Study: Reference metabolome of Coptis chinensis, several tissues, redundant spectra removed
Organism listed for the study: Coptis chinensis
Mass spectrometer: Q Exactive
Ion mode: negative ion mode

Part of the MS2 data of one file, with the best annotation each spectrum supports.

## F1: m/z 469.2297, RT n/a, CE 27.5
59.0138 32 C2H3O2-
71.0138 20 C3H3O2-
73.0294 11 C3H5O2-
83.0138 9 C4H3O2-
85.0295 13 C4H5O2-
89.0243 3
97.0293 1
99.0088 5 C4H3O3-
101.0245 33 C4H5O3-
113.0245 13 C5H5O3-
145.0300 2
159.0304 2
161.0457 12 C6H9O5-
190.0270 5
205.0509 5 C11H9O4-
263.1503 25 C12H23O6-
409.2084 100 C18H33O10- (loss of C2H4O2)
469.2267 2 C20H37O12- (precursor)
Annotation: The ion is C20H37O12-. Class: Fatty Acyls.

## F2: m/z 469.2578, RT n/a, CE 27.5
78.9591 4 O3P-
152.9959 22 C3H6O5P-
171.0063 1
227.0331 3
241.2175 100 C15H29O2-
269.0714 3
283.0862 1
309.1018 2
409.1936 5
469.2576 56 C21H42O9P- (precursor)
Annotation: Lipid: LPG 15:0 (C21H43O9P, [M-H]-).

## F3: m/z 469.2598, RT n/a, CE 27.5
135.0453 22 C8H7O2-
146.0372 7 C9H6O2-•
147.0458 4 C9H7O2-
159.0451 7 C10H7O2-
175.0766 2 C11H11O2-
188.0848 15 C12H12O2-•
189.0920 18 C12H13O2-
242.1315 8 C16H18O2-•
244.1471 6 C16H20O2-•
257.1549 7 C17H21O2-
258.1620 12 C17H22O2-•
259.1697 7 C17H23O2-
270.1629 3
287.1298 12 C17H19O4-
312.2096 11 C21H28O2-•
381.2809 14 C26H37O2- (loss of C2O4)
425.2703 33 C27H37O4- (loss of CO2)
469.2599 100 C28H37O6- (precursor)
Annotation: Likely formula C28H38O6 ([M-H]-, ion C28H37O6-). Class: Prenol lipids.

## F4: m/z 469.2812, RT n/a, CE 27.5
57.0344 6 C3H5O-
59.0136 7 C2H3O2-
69.0345 2
71.0136 6 C3H3O2-
72.9928 5 C2HO3-
73.0291 1
85.0296 21 C4H5O2-
87.0085 2 C3H3O3-
87.0450 2
97.0294 8 C5H5O2-
99.0086 6 C4H3O3-
113.0241 2
115.0398 3 C5H7O3-
129.0194 9 C5H5O4-
141.0184 1
191.0562 5 C7H11O6-
277.2170 53 C18H29O2-
469.2808 100 C25H41O8- (precursor)
Annotation: Likely formula C25H42O8 ([M-H]-, ion C25H41O8-). Class: Fatty Acyls.

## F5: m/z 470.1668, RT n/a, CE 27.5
73.0294 1
88.9878 1
101.0245 7 C4H5O3-
102.0560 100 C4H8NO2-
164.0478 12 C9H8O3-•
174.0771 5 C7H12NO4-
179.0714 11 C10H11O3-
190.0271 2
205.0505 8 C11H9O4-
206.0586 8
207.0296 2
208.0377 31 C10H8O5-•
221.0823 5 C12H13O4-
223.0611 61 C11H11O5-
265.0717 19 C13H13O6-
280.0584 2
295.0822 56 C14H15O7-
470.1665 5 C21H28NO11- (precursor)
Annotation: Likely formula C21H29NO11 ([M-H]-, ion C21H28NO11-).

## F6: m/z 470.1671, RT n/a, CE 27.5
101.0244 5 C4H5O3-
102.0561 100 C4H8NO2-
149.0250 2
152.0116 2
164.0477 11 C9H8O3-•
174.0771 5 C7H12NO4-
179.0717 10 C10H11O3-
190.0270 4
205.0503 11 C11H9O4-
206.0591 7
208.0378 29 C10H8O5-•
221.0811 4
223.0613 66 C11H11O5-
250.0488 4
265.0716 20 C13H13O6-
280.0583 2
295.0824 61 C14H15O7-
470.1666 5 C21H28NO11- (precursor)
Annotation: Likely formula C21H29NO11 ([M-H]-, ion C21H28NO11-).

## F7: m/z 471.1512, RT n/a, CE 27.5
59.0139 16 C2H3O2-
71.0138 10 C3H3O2-
89.0244 11 C3H5O3-
101.0244 9 C4H5O3-
134.0374 26 C8H6O2-•
149.0609 12 C9H9O2-
160.0164 11
161.0242 17 C9H5O3-
175.0400 38 C10H7O3-
176.0478 24 C10H8O3-•
191.0716 60 C11H11O3-
193.0506 73 C10H9O4-
207.0662 19 C11H11O4-
235.0614 87 C12H11O5-
265.0708 10
295.0821 10 C14H15O7-
295.1059 9
471.1512 100 C21H27O12- (precursor)
Annotation: Likely formula C21H28O12 ([M-H]-, ion C21H27O12-).

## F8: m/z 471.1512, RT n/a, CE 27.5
59.0137 2
97.0297 2
115.0396 7 C5H7O3-
150.0321 7
165.0552 1
166.0270 29 C8H6O4-•
176.0114 25
181.0507 95 C9H9O4-
191.0352 44 C10H7O4-
193.0508 4 C10H9O4-
194.0217 2
196.0378 17 C9H8O5-•
197.0455 5 C9H9O5-
209.0451 4
211.0614 53 C10H11O5-
359.0985 2
373.1133 5 C16H21O10- (loss of C5H6O2)
471.1516 100 C21H27O12- (precursor)
Annotation: Likely formula C21H28O12 ([M-H]-, ion C21H27O12-).

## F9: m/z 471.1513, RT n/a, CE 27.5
59.0138 51 C2H3O2-
190.0637 1
204.0428 48 C11H8O4-•
219.0665 84 C12H11O4-
249.0771 100 C13H13O5-
368.7005 1
411.1301 1
411.1893 1
471.1549 2 C21H27O12- (precursor)
Annotation: The ion is C21H27O12-.

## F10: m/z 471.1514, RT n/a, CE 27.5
59.0138 19 C2H3O2-
71.0137 7 C3H3O2-
85.0293 3
89.0245 7 C3H5O3-
97.0295 5 C5H5O2-
101.0241 6 C4H5O3-
102.0559 4
108.0216 5
115.0400 18 C5H7O3-
119.0348 3
123.0454 5 C7H7O2-
137.0611 3
150.0322 13 C8H6O3-•
165.0556 3
178.0272 62 C9H6O4-•
193.0507 100 C10H9O4-
373.1145 10 C16H21O10- (loss of C5H6O2)
471.1523 16 C21H27O12- (precursor)
Annotation: Likely formula C21H28O12 ([M-H]-, ion C21H27O12-).

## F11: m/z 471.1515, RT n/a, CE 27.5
59.0138 2
71.0138 5 C3H3O2-
99.0454 1
101.0248 2
115.0400 2
149.0242 2
150.0323 9 C8H6O3-•
165.0563 1
166.0272 9 C8H6O4-•
176.0115 39
181.0506 27 C9H9O4-
191.0353 84 C10H7O4-
194.0219 2
195.0298 4 C9H7O5-
196.0376 5
209.0460 6 C10H9O5-
211.0613 17 C10H11O5-
471.1519 100 C21H27O12- (precursor)
Annotation: Likely formula C21H28O12 ([M-H]-, ion C21H27O12-).

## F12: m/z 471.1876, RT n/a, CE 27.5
59.0138 100 C2H3O2-
71.0139 7 C3H3O2-
85.0293 1
89.0245 9 C3H5O3-
101.0244 5 C4H5O3-
113.0242 6 C5H5O3-
119.0352 4
161.1336 14 C12H17-
187.1130 34 C13H15O-
205.1235 50 C13H17O2-
229.1236 5 C15H17O2-
247.1338 2
249.1145 9 C14H17O4-
265.1447 4 C15H21O4-
309.1349 57 C16H21O6-
352.1418 2
411.1660 4 C20H27O9- (loss of C2H4O2)
471.1871 33 C22H31O11- (precursor)
Annotation: Likely formula C22H32O11 ([M-H]-, ion C22H31O11-). Class: Prenol lipids.

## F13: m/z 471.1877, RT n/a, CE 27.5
59.0138 100 C2H3O2-
71.0137 20 C3H3O2-
85.0295 1
89.0244 31 C3H5O3-
95.0136 1
101.0245 13 C4H5O3-
113.0244 10 C5H5O3-
119.0348 13 C4H7O4-
143.0346 4
161.0458 8 C6H9O5-
179.0561 32 C6H11O6-
219.1384 2
270.0196 1
393.1928 2
419.4665 1
454.8607 1
471.1904 5 C22H31O11- (precursor)
Annotation: The ion is C22H31O11-.

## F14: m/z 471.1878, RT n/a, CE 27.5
59.0138 100 C2H3O2-
71.0137 9 C3H3O2-
85.0295 3
89.0245 4 C3H5O3-
101.0242 4
113.0244 7 C5H5O3-
161.1340 13 C12H17-
185.1349 3
187.1129 33 C13H15O-
190.0271 3
203.1443 2
205.1235 43 C13H17O2-
229.1231 3
249.1125 10 C14H17O4-
309.1345 52 C16H21O6-
352.1406 2
411.1655 9 C20H27O9- (loss of C2H4O2)
471.1840 37 C22H31O11- (precursor)
Annotation: Likely formula C22H32O11 ([M-H]-, ion C22H31O11-). Class: Prenol lipids.

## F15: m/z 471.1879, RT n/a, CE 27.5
59.0138 100 C2H3O2-
71.0138 11 C3H3O2-
85.0296 2
89.0244 11 C3H5O3-
101.0244 6 C4H5O3-
113.0247 8 C5H5O3-
119.0346 4 C4H7O4-
159.0813 4
161.0452 2
161.1338 19 C12H17-
187.1130 40 C13H15O-
205.1236 39 C13H17O2-
229.1231 10 C15H17O2-
249.1135 9 C14H17O4-
265.1455 5 C15H21O4-
309.1345 49 C16H21O6-
411.1667 5 C20H27O9- (loss of C2H4O2)
471.1873 28 C22H31O11- (precursor)
Annotation: Likely formula C22H32O11 ([M-H]-, ion C22H31O11-). Class: Prenol lipids.

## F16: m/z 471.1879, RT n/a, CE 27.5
59.0138 100 C2H3O2-
71.0138 11 C3H3O2-
85.0296 2
89.0244 11 C3H5O3-
101.0244 6 C4H5O3-
113.0247 8 C5H5O3-
119.0346 4 C4H7O4-
159.0813 4
161.0452 2
161.1338 19 C12H17-
187.1130 40 C13H15O-
205.1236 39 C13H17O2-
229.1231 10 C15H17O2-
249.1135 9 C14H17O4-
265.1455 5 C15H21O4-
309.1345 49 C16H21O6-
411.1667 5 C20H27O9- (loss of C2H4O2)
471.1873 28 C22H31O11- (precursor)
Annotation: Likely formula C22H32O11 ([M-H]-, ion C22H31O11-). Class: Prenol lipids.

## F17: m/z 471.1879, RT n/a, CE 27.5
59.0138 100 C2H3O2-
71.0138 11 C3H3O2-
85.0296 2
89.0244 11 C3H5O3-
101.0244 6 C4H5O3-
113.0247 8 C5H5O3-
119.0346 4 C4H7O4-
159.0813 4
161.0452 2
161.1338 19 C12H17-
187.1130 40 C13H15O-
205.1236 39 C13H17O2-
229.1231 10 C15H17O2-
249.1135 9 C14H17O4-
265.1455 5 C15H21O4-
309.1345 49 C16H21O6-
411.1667 5 C20H27O9- (loss of C2H4O2)
471.1873 28 C22H31O11- (precursor)
Annotation: Likely formula C22H32O11 ([M-H]-, ion C22H31O11-). Class: Prenol lipids.

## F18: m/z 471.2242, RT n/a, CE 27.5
59.0139 85 C2H3O2-
123.0822 2
149.0973 7 C10H13O-
151.0767 6 C9H11O2-
161.0456 2
187.1127 14 C13H15O-
189.1292 3
201.1287 16 C14H17O-
203.1446 9 C14H19O-
205.1231 24 C13H17O2-
213.1291 3
219.1391 100 C14H19O2-
231.1390 87 C15H19O2-
249.1501 35 C15H21O3-
381.1931 18 C20H29O7- (loss of C3H6O3)
393.1889 2
411.1981 2
471.2231 6 C23H35O10- (precursor)
Annotation: The ion is C23H35O10-.

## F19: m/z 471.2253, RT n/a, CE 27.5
59.0138 65 C2H3O2-
71.0138 48 C3H3O2-
73.0294 26 C3H5O2-
83.0141 3
85.0295 14 C4H5O2-
89.0244 91 C3H5O3-
99.0087 100 C4H3O3-
101.0244 33 C4H5O3-
113.0244 40 C5H5O3-
119.0346 5 C4H7O4-
131.0349 23 C5H7O4-
149.0454 54 C5H9O5-
161.0455 13 C6H9O5-
191.0562 33 C7H11O6-
233.0672 17 C9H13O7-
293.0878 11 C11H17O9-
339.1823 3
471.2269 38 C23H35O10- (precursor)
Annotation: The ion is C23H35O10-.

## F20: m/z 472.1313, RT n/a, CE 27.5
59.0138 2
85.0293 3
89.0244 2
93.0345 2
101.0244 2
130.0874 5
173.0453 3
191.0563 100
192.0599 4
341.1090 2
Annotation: Unknown.

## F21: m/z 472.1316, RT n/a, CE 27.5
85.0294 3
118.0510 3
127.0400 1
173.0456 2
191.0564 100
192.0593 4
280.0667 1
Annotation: No confident match or formula.

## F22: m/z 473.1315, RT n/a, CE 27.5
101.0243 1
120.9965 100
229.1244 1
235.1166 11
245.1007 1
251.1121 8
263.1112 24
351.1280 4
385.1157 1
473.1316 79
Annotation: Unassigned.

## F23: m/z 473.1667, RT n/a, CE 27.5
59.0138 100 C2H3O2-
71.0137 50 C3H3O2-
87.0088 11 C3H3O3-
89.0243 81 C3H5O3-
101.0242 30 C4H5O3-
113.0244 27 C5H5O3-
119.0350 33 C4H7O4-
145.0296 41 C9H5O2-
147.0453 15 C9H7O2-
151.0399 14 C8H7O3-
161.0246 29 C9H5O3-
162.0321 68 C9H6O3-•
177.0555 26 C10H9O3-
179.0561 49 C6H11O6-
195.0663 27 C10H11O4-
357.1197 40 C16H21O9-
375.1294 11 C16H23O10- (loss of C5H6O2)
473.1638 16 C21H29O12- (precursor)
Annotation: The ion is C21H29O12-.

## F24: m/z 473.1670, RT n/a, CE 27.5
59.0138 8 C2H3O2-
71.0138 4 C3H3O2-
87.0086 1
89.0244 4 C3H5O3-
101.0245 3
113.0245 2
119.0351 1
132.0218 2
134.0374 23 C8H6O2-•
135.0659 3
149.0613 4
160.0166 35
161.0243 1
175.0401 94 C10H7O3-
191.0715 3
193.0506 29 C10H9O4-
235.0614 7 C12H11O5-
473.1678 100 C21H29O12- (precursor)
Annotation: The ion is C21H29O12-. Class: Fatty Acyls.

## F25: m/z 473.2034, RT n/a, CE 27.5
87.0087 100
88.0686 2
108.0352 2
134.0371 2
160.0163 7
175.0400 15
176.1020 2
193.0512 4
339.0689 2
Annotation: Not annotated.

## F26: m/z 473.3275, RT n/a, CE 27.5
357.2766 1
357.3162 13 C25H41O-
369.3172 5 C26H41O-
401.3052 6 C26H41O3- (loss of C3H4O2)
411.3273 61 C28H43O2- (loss of CH2O3)
429.3376 100 C28H45O3- (loss of CO2)
473.3285 92 C29H45O5- (precursor)
Annotation: Likely formula C29H46O5 ([M-H]-, ion C29H45O5-). Class: Steroids and steroid derivatives.

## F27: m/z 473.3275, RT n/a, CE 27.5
51.9963 1
59.0138 2
69.0345 4 C4H5O-
83.0502 51 C5H7O-
125.0608 60 C7H9O2-
150.8350 1
225.0573 1
279.2324 2
299.2585 2
303.2708 2
314.9470 1
324.1865 1
355.3013 4 C25H39O-
357.3165 22 C25H41O-
427.3224 2
429.3373 46 C28H45O3- (loss of CO2)
473.3286 100 C29H45O5- (precursor)
Annotation: Likely formula C29H46O5 ([M-H]-, ion C29H45O5-).

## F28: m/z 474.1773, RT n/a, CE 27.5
71.0137 10 C3H3O2-
72.9931 1
89.0244 1
115.0036 42 C4H3O4-
133.0143 100 C4H5O5-
310.1096 1
325.1315 5
340.1563 1
Annotation: Ion formula probably C24H28NO9-.

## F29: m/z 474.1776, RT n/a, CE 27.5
134.0375 1
135.0454 8 C8H7O2-
148.0530 21 C9H8O2-•
149.0606 2
176.0353 3
177.0434 3
178.0509 28 C9H8NO3-
190.0511 5 C10H8NO3-
253.0865 1
297.1008 21 C17H15NO4-•
312.1245 100 C18H18NO4-
474.1778 14 C24H28NO9- (precursor)
Annotation: Likely formula C24H29NO9 ([M-H]-, ion C24H28NO9-). Class: Organooxygen compounds.
Ranked candidates for C24H29NO9 [M-H]-: N-feruloyl tyramine-4-O-glucoside, COc1cc(C=CC(=O)NCCc2ccc(OC3OC(CO)C(O)C(O)C3O)cc2)ccc1O 0.44 | COc1cc(C=CC(=O)NCCc2ccc(O)cc2)ccc1OC1OC(CO)C(O)C(O)C1O 0.03 | other 0.53
